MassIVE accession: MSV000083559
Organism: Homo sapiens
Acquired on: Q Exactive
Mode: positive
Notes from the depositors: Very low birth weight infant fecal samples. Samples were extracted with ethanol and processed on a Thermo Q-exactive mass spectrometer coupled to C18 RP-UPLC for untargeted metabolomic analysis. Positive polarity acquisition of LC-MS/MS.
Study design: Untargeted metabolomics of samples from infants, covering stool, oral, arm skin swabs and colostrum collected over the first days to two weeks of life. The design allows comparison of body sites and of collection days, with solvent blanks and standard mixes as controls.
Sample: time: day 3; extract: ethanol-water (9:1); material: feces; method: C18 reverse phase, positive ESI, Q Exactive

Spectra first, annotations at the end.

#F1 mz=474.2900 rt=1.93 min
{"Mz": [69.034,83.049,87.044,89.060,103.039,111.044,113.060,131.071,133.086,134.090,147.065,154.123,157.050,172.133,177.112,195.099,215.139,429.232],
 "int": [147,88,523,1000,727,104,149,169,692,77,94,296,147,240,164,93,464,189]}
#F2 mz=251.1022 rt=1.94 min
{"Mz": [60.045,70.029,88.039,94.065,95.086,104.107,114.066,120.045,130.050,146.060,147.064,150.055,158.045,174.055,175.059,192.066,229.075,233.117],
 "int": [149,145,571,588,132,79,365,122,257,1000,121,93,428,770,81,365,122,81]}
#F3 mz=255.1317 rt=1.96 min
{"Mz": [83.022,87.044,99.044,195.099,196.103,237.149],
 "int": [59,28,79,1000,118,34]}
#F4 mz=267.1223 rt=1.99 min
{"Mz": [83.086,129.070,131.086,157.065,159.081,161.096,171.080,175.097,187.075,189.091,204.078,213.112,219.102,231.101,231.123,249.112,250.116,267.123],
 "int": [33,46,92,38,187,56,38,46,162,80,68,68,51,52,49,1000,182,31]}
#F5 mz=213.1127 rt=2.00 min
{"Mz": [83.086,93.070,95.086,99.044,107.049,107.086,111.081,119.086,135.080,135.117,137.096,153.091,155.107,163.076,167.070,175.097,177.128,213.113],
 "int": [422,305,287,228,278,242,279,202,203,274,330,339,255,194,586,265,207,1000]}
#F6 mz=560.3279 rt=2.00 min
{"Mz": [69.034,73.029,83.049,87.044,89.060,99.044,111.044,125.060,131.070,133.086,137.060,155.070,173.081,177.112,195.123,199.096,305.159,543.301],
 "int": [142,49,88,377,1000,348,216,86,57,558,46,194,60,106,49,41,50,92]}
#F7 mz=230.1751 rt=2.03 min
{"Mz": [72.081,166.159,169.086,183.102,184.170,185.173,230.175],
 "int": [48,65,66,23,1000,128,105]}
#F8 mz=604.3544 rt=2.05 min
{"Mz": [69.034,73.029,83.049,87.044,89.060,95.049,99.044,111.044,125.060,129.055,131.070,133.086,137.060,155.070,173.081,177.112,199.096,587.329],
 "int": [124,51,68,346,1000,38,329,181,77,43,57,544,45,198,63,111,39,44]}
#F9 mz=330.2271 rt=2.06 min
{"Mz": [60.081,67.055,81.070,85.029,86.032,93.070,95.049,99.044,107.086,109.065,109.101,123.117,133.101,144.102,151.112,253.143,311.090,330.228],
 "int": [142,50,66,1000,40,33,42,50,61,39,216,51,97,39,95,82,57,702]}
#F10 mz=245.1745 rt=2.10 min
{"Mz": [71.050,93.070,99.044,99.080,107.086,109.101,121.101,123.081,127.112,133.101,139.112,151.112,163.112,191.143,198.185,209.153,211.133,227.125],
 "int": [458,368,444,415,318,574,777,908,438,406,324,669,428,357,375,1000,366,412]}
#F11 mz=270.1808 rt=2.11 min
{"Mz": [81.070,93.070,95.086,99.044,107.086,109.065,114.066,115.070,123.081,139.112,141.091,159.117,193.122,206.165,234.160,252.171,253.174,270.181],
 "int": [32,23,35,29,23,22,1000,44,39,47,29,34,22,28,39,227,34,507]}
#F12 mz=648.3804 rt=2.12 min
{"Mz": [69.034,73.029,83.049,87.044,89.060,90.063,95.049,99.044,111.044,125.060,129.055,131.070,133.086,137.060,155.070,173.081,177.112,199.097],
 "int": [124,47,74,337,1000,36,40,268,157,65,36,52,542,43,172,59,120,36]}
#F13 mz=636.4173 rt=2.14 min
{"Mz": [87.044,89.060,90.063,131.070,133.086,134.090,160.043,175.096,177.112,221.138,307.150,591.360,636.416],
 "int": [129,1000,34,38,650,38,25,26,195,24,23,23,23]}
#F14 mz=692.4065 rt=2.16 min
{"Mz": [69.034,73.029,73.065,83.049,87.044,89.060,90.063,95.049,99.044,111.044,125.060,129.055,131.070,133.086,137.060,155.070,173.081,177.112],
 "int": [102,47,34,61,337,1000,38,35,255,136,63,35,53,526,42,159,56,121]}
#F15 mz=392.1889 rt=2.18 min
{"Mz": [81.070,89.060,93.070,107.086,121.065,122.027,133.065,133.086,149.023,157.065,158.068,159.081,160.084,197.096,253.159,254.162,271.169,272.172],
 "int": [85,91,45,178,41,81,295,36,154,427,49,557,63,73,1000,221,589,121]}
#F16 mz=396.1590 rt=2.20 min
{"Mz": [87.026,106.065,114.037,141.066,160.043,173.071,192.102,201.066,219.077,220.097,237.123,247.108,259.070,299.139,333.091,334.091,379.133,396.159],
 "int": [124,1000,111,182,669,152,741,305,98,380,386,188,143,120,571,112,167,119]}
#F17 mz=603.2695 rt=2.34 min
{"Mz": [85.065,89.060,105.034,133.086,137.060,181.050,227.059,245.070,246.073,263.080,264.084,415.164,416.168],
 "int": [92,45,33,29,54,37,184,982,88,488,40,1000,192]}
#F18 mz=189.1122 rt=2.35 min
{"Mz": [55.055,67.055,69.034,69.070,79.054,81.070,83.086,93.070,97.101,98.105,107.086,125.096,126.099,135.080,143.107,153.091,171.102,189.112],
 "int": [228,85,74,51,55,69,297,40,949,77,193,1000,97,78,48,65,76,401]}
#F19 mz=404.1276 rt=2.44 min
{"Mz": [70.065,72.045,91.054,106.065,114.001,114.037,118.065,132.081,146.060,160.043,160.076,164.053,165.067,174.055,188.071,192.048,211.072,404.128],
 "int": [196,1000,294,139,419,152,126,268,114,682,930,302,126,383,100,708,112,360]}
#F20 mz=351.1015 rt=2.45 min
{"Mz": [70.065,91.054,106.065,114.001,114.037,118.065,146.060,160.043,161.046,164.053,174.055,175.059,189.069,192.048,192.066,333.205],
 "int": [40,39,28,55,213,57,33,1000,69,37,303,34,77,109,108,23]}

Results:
F1 (474.2900): The ion is C20H44NO11+.
Assigned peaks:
- m/z 69.034 C4H5O+
- m/z 83.049 C5H7O+
- m/z 87.044 C4H7O2+
- m/z 89.060 C4H9O2+
- m/z 103.039 C4H7O3+
- m/z 111.044 C6H7O2+
- m/z 113.060 C6H9O2+
- m/z 131.071 C6H11O3+
- m/z 133.086 C6H13O3+
- m/z 147.065 C6H11O4+
- m/z 154.123 C9H16NO+
- m/z 157.050 C7H9O4+
- m/z 172.133 C9H18NO2+
- m/z 177.112 C8H17O4+
- m/z 429.232 C18H37O11+
F2 (251.1022): C12H14N2O4, [M+H]+: CC(=O)NC(CC(=O)c1ccccc1N)C(=O)O or an isomer (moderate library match).
Assigned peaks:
- m/z 60.045 C2H6NO+
- m/z 70.029 C3H4NO+
- m/z 88.039 C3H6NO2+
- m/z 94.065 C6H8N+
- m/z 95.086 C7H11+
- m/z 120.045 C7H6NO+
- m/z 130.050 C5H8NO3+
- m/z 146.060 C9H8NO+
- m/z 150.055 C8H8NO2+
- m/z 158.045 C6H8NO4+
- m/z 174.055 C10H8NO2+
- m/z 192.066 C10H10NO3+
F3 (255.1317): Not annotated.
F4 (267.1223): The ion is C14H19O5+.
Assigned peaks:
- m/z 129.070 C10H9+
- m/z 131.086 C10H11+
- m/z 159.081 C11H11O+
- m/z 161.096 C11H13O+
- m/z 175.097 C8H15O4+
- m/z 187.075 C12H11O2+
- m/z 189.091 C12H13O2+
- m/z 213.112 C11H17O4+
- m/z 219.102 C13H15O3+
- m/z 231.101 C14H15O3+
- m/z 249.112 C14H17O4+
- m/z 267.123 C14H19O5+ (precursor)
F5 (213.1127): Likely formula C11H16O4 ([M+H]+, ion C11H17O4+).
Assigned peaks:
- m/z 83.086 C6H11+
- m/z 93.070 C7H9+
- m/z 95.086 C7H11+
- m/z 99.044 C5H7O2+
- m/z 107.049 C7H7O+
- m/z 107.086 C8H11+
- m/z 111.081 C7H11O+
- m/z 119.086 C9H11+
- m/z 135.080 C9H11O+
- m/z 135.117 C10H15+
- m/z 137.096 C9H13O+
- m/z 153.091 C9H13O2+
- m/z 155.107 C9H15O2+
- m/z 163.076 C10H11O2+
- m/z 167.070 C9H11O3+
- m/z 175.097 C8H15O4+
- m/z 213.113 C11H17O4+ (precursor)
Candidates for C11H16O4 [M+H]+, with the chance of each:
- 4-(3-hydroxypropyl)-2,6-dimethoxyphenol, COc1cc(CCCO)cc(OC)c1O (0.26)
- not listed (0.74)
F6 (560.3279): Likely formula C24H46O13 ([M+NH4]+, ion C24H50NO13+).
Assigned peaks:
- m/z 69.034 C4H5O+
- m/z 73.029 C3H5O2+
- m/z 83.049 C5H7O+
- m/z 87.044 C4H7O2+
- m/z 89.060 C4H9O2+
- m/z 99.044 C5H7O2+
- m/z 111.044 C6H7O2+
- m/z 125.060 C7H9O2+
- m/z 131.070 C6H11O3+
- m/z 133.086 C6H13O3+
- m/z 137.060 C8H9O2+
- m/z 155.070 C8H11O3+
- m/z 173.081 C8H13O4+
- m/z 177.112 C8H17O4+
- m/z 195.123 C8H19O5+
- m/z 199.096 C10H15O4+
- m/z 305.159 C14H25O7+
- m/z 543.301 C24H47O13+
F7 (230.1751): Likely formula C12H23NO3 ([M+H]+, ion C12H24NO3+).
Assigned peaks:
- m/z 72.081 C4H10N+
- m/z 166.159 C11H20N+
- m/z 184.170 C11H22NO+
- m/z 230.175 C12H24NO3+ (precursor)
F8 (604.3544): Likely formula C26H50O14 ([M+NH4]+, ion C26H54NO14+).
Assigned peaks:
- m/z 69.034 C4H5O+
- m/z 73.029 C3H5O2+
- m/z 83.049 C5H7O+
- m/z 87.044 C4H7O2+
- m/z 89.060 C4H9O2+
- m/z 99.044 C5H7O2+
- m/z 111.044 C6H7O2+
- m/z 125.060 C7H9O2+
- m/z 129.055 C6H9O3+
- m/z 131.070 C6H11O3+
- m/z 133.086 C6H13O3+
- m/z 137.060 C8H9O2+
- m/z 155.070 C8H11O3+
- m/z 173.081 C8H13O4+
- m/z 177.112 C8H17O4+
- m/z 587.329 C26H51O14+
F9 (330.2271): acylcarnitine; CAR 10:1;O; C17H31NO5; [M+H]+.
Assigned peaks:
- m/z 60.081 C3H10N+
- m/z 67.055 C5H7+
- m/z 81.070 C6H9+
- m/z 85.029 C4H5O2+
- m/z 95.049 C6H7O+
- m/z 99.044 C5H7O2+
- m/z 107.086 C8H11+
- m/z 109.101 C8H13+
- m/z 123.117 C9H15+
- m/z 133.101 C10H13+
- m/z 151.112 C10H15O+
- m/z 253.143 C14H21O4+
- m/z 330.228 C17H32NO5+ (precursor)
F10 (245.1745): Likely formula C13H24O4 ([M+H]+, ion C13H25O4+).
Assigned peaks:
- m/z 71.050 C4H7O+
- m/z 93.070 C7H9+
- m/z 99.044 C5H7O2+
- m/z 99.080 C6H11O+
- m/z 107.086 C8H11+
- m/z 109.101 C8H13+
- m/z 121.101 C9H13+
- m/z 123.081 C8H11O+
- m/z 127.112 C8H15O+
- m/z 133.101 C10H13+
- m/z 139.112 C9H15O+
- m/z 151.112 C10H15O+
- m/z 163.112 C11H15O+
- m/z 191.143 C13H19O+
- m/z 209.153 C13H21O2+
- m/z 211.133 C12H19O3+
F11 (270.1808): Likely formula C13H23N3O3 ([M+H]+, ion C13H24N3O3+).
Assigned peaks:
- m/z 114.066 C4H8N3O+
- m/z 139.112 C9H15O+
- m/z 252.171 C13H22N3O2+
- m/z 270.181 C13H24N3O3+ (precursor)
F12 (648.3804): Likely formula C28H54O15 ([M+NH4]+, ion C28H58NO15+).
Assigned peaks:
- m/z 69.034 C4H5O+
- m/z 73.029 C3H5O2+
- m/z 83.049 C5H7O+
- m/z 87.044 C4H7O2+
- m/z 89.060 C4H9O2+
- m/z 99.044 C5H7O2+
- m/z 111.044 C6H7O2+
- m/z 125.060 C7H9O2+
- m/z 131.070 C6H11O3+
- m/z 133.086 C6H13O3+
- m/z 137.060 C8H9O2+
- m/z 155.070 C8H11O3+
- m/z 173.081 C8H13O4+
- m/z 177.112 C8H17O4+
Candidates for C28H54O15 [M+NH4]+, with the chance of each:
- OCCOCCOCCOCCOCCOCCOC1COC2C(OCCOCCOCCOCCOCCO)COC12 (in silico) (0.14)
- not listed (0.86)
F13 (636.4173): Likely formula C28H58O14 ([M+NH4]+, ion C28H62NO14+). Class: Organooxygen compounds.
Assigned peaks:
- m/z 87.044 C4H7O2+
- m/z 89.060 C4H9O2+
- m/z 133.086 C6H13O3+
- m/z 177.112 C8H17O4+
- m/z 636.416 C28H62NO14+ (precursor)
Candidates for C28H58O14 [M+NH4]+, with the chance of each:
- CCOCCOCCOCCOCCOCCOCCOCCOCCOCCOCCOCCOCCOCCO (0.19)
- OCCOCCOCCOCCOCCOCCOCCCCOCCOCCOCCOCCOCCOCCO (in silico) (0.13)
- not listed (0.68)
F14 (692.4065): Likely formula C30H58O16 ([M+NH4]+, ion C30H62NO16+).
Assigned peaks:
- m/z 69.034 C4H5O+
- m/z 73.029 C3H5O2+
- m/z 83.049 C5H7O+
- m/z 87.044 C4H7O2+
- m/z 89.060 C4H9O2+
- m/z 99.044 C5H7O2+
- m/z 111.044 C6H7O2+
- m/z 125.060 C7H9O2+
- m/z 131.070 C6H11O3+
- m/z 133.086 C6H13O3+
- m/z 137.060 C8H9O2+
- m/z 155.070 C8H11O3+
- m/z 173.081 C8H13O4+
- m/z 177.112 C8H17O4+
F15 (392.1889): The ion is C21H30NO4S+. Class: Steroids and steroid derivatives.
Assigned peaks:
- m/z 81.070 C6H9+
- m/z 93.070 C7H9+
- m/z 107.086 C8H11+
- m/z 121.065 C8H9O+
- m/z 122.027 C3H8NO2S+
- m/z 133.065 C9H9O+
- m/z 149.023 C8H5O3+
- m/z 157.065 C11H9O+
- m/z 159.081 C11H11O+
- m/z 197.096 C14H13O+
- m/z 253.159 C18H21O+
- m/z 271.169 C18H23O2+
F16 (396.1590): Likely formula C18H25N3O5S ([M+H]+, ion C18H26N3O5S+).
Assigned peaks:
- m/z 87.026 C4H7S+
- m/z 106.065 C7H8N+
- m/z 114.037 C5H8NS+
- m/z 141.066 C6H9N2O2+
- m/z 160.043 C6H10NO2S+
- m/z 173.071 C10H9N2O+
- m/z 192.102 C11H14NO2+
- m/z 201.066 C11H9N2O2+
- m/z 219.077 C11H11N2O3+
- m/z 220.097 C12H14NO3+
- m/z 237.123 C12H17N2O3+
- m/z 247.108 C13H15N2O3+
- m/z 299.139 C17H19N2O3+
- m/z 333.091 C16H17N2O4S+
- m/z 379.133 C18H23N2O5S+
- m/z 396.159 C18H26N3O5S+ (precursor)
Candidates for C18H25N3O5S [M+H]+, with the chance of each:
- CCOC(=O)C(NC(=O)C(N)c1ccccc1)C1NC(C(=O)O)C(C)(C)S1 (in silico) (0.22)
- not listed (0.78)
F17 (603.2695): No annotation.
F18 (189.1122): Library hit: Azelaic acid; C9H16O4; [M+H]+; O=C(O)CCCCCCCC(=O)O. In shorthand, FA 9:1;O2.
Assigned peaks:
- m/z 55.055 C4H7+
- m/z 67.055 C5H7+
- m/z 69.034 C4H5O+
- m/z 69.070 C5H9+
- m/z 79.054 C6H7+
- m/z 81.070 C6H9+
- m/z 83.086 C6H11+
- m/z 93.070 C7H9+
- m/z 97.101 C7H13+
- m/z 107.086 C8H11+
- m/z 125.096 C8H13O+
- m/z 135.080 C9H11O+
- m/z 143.107 C8H15O2+
- m/z 153.091 C9H13O2+
- m/z 171.102 C9H15O3+
- m/z 189.112 C9H17O4+ (precursor)
F19 (404.1276): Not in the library, but it fragments like a known compound (CC(NC(C(=O)NC1C(=O)N2C1SC(C)(C)C2C(=O)O)c1ccccc1)C(=O)O) offset by -18.0106 = -H2O. Ion formula C19H22N3O5S+. Most simply water lost: an anhydro form, or an in-source dehydration ion of the same compound, position undetermined. The scaffold is a hypothesis.
Assigned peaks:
- m/z 70.065 C4H8N+
- m/z 72.045 C3H6NO+
- m/z 106.065 C7H8N+
- m/z 114.001 C4H4NOS+
- m/z 114.037 C5H8NS+
- m/z 118.065 C8H8N+
- m/z 132.081 C9H10N+
- m/z 146.060 C9H8NO+
- m/z 160.043 C6H10NO2S+
- m/z 160.076 C10H10NO+
- m/z 164.053 C9H10NS+
- m/z 165.067 C8H9N2O2+
- m/z 174.055 C10H8NO2+
- m/z 192.048 C10H10NOS+
- m/z 211.072 C9H11N2O4+
- m/z 404.128 C19H22N3O5S+ (precursor)
F20 (351.1015): Likely formula C16H18N2O5S ([M+H]+, ion C16H19N2O5S+). Class: Peptidomimetics.
Assigned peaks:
- m/z 114.001 C4H4NOS+
- m/z 114.037 C5H8NS+
- m/z 118.065 C8H8N+
- m/z 160.043 C6H10NO2S+
- m/z 174.055 C10H8NO2+
- m/z 192.048 C10H10NOS+
- m/z 192.066 C10H10NO3+
Candidates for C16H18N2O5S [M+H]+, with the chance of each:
- CC1(C)SC2C(NC(=O)C(O)c3ccccc3)C(=O)N2C1C(=O)O (0.45)
- CC1CSC2C(NC(=O)C(O)c3ccccc3)C(=O)N2C1C(=O)O (0.05)
- not listed (0.50)
